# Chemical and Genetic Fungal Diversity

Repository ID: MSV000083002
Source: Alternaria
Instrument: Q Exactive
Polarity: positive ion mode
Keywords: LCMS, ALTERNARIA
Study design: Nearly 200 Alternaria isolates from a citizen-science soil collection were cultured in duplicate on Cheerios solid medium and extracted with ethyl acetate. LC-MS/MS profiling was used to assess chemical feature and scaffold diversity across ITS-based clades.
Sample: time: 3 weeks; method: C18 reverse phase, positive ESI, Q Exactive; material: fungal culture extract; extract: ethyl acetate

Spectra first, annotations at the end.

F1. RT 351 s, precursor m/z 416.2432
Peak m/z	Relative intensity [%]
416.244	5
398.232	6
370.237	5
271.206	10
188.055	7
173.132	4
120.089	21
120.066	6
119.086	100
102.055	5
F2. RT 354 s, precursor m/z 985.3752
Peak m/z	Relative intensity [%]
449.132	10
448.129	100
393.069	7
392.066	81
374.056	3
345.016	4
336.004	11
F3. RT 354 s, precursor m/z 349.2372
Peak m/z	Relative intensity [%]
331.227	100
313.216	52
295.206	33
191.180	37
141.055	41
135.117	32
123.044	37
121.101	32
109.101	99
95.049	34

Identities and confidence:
F1 (416.2432): Composition C24H34NO5+; not identified further.
Annotated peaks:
- 102.055: C4H8NO2+
- 119.086: C9H11+
- 120.066: C4H10NO3+
- 173.132: C13H17+
- 188.055: C7H10NO5+
- 271.206: C19H27O+
- 370.237: C23H32NO3+ (loss of CH2O2)
- 398.232: C24H32NO4+ (loss of H2O)
- 416.244: C24H34NO5+ (precursor)
F2 (985.3752): Unassigned.
F3 (349.2372): Composition C21H33O4+; not identified further. Confidence 1.00.
Annotated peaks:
- 95.049: C6H7O+
- 109.101: C8H13+
- 121.101: C9H13+
- 123.044: C7H7O2+
- 135.117: C10H15+
- 141.055: C7H9O3+
- 191.180: C14H23+
- 295.206: C21H27O+ (loss of 3 H2O)
- 313.216: C21H29O2+ (loss of 2 H2O)
- 331.227: C21H31O3+ (loss of H2O)
